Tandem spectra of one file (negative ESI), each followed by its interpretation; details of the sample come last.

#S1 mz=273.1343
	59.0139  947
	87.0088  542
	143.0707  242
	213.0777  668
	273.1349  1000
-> Composition C13H21O6-; not identified further. (p = 0.99). Retention time: 19.2 min. CE 30.
Assigned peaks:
- 59.0139 = C2H3O2-
- 87.0088 = C3H3O3- (C10H18O3 lost)
- 143.0707 = C7H11O3- (C6H10O3 lost)
- 213.0777 = C10H13O5- (C3H8O lost)
- 273.1349 = C13H21O6- precursor

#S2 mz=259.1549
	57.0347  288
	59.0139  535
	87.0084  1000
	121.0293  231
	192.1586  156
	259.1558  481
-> Composition C13H23O5-; not identified further. (p = 1.00). Retention time: 19.2 min. CE 30.
Assigned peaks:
- 57.0347 = C3H5O-
- 59.0139 = C2H3O2-
- 87.0084 = C3H3O3- (C10H20O2 lost)
- 121.0293 = C7H5O2- (C6H18O3 lost)
- 259.1558 = C13H23O5- precursor

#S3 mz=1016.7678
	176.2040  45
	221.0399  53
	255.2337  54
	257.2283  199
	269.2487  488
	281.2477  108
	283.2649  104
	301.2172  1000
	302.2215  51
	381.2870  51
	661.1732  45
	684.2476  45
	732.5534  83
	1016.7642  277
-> Composition C60H107NO9P-; not identified further. Likely class: Glycerophospholipids. (p = 0.98). Retention time: 19.1 min. CE 30.
Assigned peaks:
- 255.2337 = C16H31O2-
- 257.2283 = C19H29-
- 269.2487 = C17H33O2-
- 281.2477 = C18H33O2-
- 283.2649 = C18H35O2-
- 301.2172 = C20H29O2-
- 732.5534 = C40H79NO8P-
- 1016.7642 = C60H107NO9P- precursor

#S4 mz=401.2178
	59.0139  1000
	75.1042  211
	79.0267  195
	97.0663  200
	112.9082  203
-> Composition C20H33O8-; not identified further. (p = 0.90). Retention time: 19.2 min. CE 30.
Assigned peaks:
- 59.0139 = C2H3O2-
- 97.0663 = C6H9O-

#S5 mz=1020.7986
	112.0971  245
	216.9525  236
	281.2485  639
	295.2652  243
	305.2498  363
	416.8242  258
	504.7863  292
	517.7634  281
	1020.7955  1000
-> No confident match or formula. Retention time: 19.2 min. CE 30.

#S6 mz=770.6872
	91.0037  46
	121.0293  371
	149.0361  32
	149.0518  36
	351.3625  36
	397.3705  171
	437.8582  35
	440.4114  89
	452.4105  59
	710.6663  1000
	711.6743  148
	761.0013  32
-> Ion C46H92NO7-, likely [M+CH3COO]- of C44H89NO5; structure open. Likely class: Sphingolipids. (p = 0.97). Retention time: 19.1 min. CE 30.
Assigned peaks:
- 91.0037 = C2H3O4-
- 121.0293 = C7H5O2-
- 397.3705 = C28H47N-•
- 440.4114 = C27H54NO3-
- 452.4105 = C28H54NO3-
- 710.6663 = C44H88NO5- (C2H4O2 lost)

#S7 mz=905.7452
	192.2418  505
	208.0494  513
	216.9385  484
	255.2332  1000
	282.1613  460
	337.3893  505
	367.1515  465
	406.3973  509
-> Unassigned. Retention time: 19.2 min. CE 30.

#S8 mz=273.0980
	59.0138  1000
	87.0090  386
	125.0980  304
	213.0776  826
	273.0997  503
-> Composition C12H17O7-; not identified further. (p = 0.99). Retention time: 19.2 min. CE 30.
Assigned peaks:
- 59.0138 = C2H3O2-
- 87.0090 = C3H3O3- (C9H14O4 lost)
- 125.0980 = C8H13O- (C4H4O6 lost)
- 213.0776 = C10H13O5- (C2H4O2 lost)
- 273.0997 = C12H17O7- precursor

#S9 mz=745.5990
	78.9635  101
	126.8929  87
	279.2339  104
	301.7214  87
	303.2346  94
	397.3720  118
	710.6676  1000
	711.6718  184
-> Unknown. Retention time: 19.2 min. CE 30.

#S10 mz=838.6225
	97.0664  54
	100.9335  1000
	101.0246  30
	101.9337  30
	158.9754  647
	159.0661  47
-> No confident match or formula. Retention time: 19.2 min. CE 30.

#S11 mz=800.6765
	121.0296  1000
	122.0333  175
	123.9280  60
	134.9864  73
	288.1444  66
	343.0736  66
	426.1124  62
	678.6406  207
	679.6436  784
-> Unknown. Retention time: 19.2 min. CE 30.

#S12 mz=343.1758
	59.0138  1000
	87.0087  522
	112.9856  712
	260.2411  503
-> Composition C17H27O7-; not identified further. (p = 0.90). Retention time: 19.2 min. CE 30.
Assigned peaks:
- 59.0138 = C2H3O2-
- 87.0087 = C3H3O3-

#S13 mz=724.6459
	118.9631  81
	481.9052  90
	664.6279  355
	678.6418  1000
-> Composition C44H86NO6-; not identified further. Likely class: Sphingolipids. (p = 0.96). Retention time: 19.2 min. CE 30.
Assigned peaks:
- 678.6418 = C43H84NO4- (CH2O2 lost)

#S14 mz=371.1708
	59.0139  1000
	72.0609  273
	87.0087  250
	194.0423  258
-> Composition C18H27O8-; not identified further. (p = 0.91). Retention time: 19.1 min. CE 30.
Assigned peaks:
- 59.0139 = C2H3O2-
- 87.0087 = C3H3O3-

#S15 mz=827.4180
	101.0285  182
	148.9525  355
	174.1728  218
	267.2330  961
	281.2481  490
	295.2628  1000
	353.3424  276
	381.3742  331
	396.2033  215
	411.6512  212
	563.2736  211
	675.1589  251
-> Unassigned. Retention time: 19.1 min. CE 30.

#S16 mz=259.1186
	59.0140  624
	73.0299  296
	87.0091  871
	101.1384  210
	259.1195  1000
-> Composition C12H19O6-; not identified further. (p = 0.99). Retention time: 19.2 min. CE 30.
Assigned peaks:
- 59.0140 = C2H3O2-
- 73.0299 = C3H5O2- (C9H14O4 lost)
- 87.0091 = C3H3O3- (C9H16O3 lost)
- 259.1195 = C12H19O6- precursor

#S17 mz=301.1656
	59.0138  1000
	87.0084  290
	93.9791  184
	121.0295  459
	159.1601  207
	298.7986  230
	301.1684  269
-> Composition C15H25O6-; not identified further. (p = 0.99). Retention time: 19.2 min. CE 30.
Assigned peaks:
- 59.0138 = C2H3O2-
- 87.0084 = C3H3O3-
- 121.0295 = C7H5O2- (C8H20O4 lost)
- 301.1684 = C15H25O6- precursor

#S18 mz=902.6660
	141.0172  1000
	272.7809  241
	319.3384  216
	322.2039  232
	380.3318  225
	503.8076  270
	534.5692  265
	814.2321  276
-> Unassigned. Retention time: 19.2 min. CE 30.

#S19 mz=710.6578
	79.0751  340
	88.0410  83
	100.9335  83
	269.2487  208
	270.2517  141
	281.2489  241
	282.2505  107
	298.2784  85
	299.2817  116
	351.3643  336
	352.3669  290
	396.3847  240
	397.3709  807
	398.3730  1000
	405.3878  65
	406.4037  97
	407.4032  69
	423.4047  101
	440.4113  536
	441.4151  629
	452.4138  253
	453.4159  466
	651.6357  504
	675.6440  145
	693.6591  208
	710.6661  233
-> Not annotated. Retention time: 19.2 min. CE 30.

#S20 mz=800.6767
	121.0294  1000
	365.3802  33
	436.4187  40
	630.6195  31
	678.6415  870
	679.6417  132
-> Not annotated. Retention time: 19.1 min. CE 30.

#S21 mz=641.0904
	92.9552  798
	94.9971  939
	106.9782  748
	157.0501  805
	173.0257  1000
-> Not annotated. Retention time: 19.2 min. CE 30.

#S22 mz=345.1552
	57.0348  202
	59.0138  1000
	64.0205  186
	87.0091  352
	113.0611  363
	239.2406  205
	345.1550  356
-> Composition C16H25O8-; not identified further. (p = 0.97). Retention time: 19.2 min. CE 30.
Assigned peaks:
- 57.0348 = C3H5O-
- 59.0138 = C2H3O2-
- 87.0091 = C3H3O3-
- 113.0611 = C6H9O2-
- 345.1550 = C16H25O8- precursor

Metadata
Mass spectrometer: Thermo Orbitrap ID-X Tribrid
Sample metadata: method: negative mode lipidomics, C18; run type: pooled QC; chromatography: Reversed phase; Thermo Accucore Vanquish C18+ UHPLC (100 x 2.1mm, 1.5um); material: Worms
Data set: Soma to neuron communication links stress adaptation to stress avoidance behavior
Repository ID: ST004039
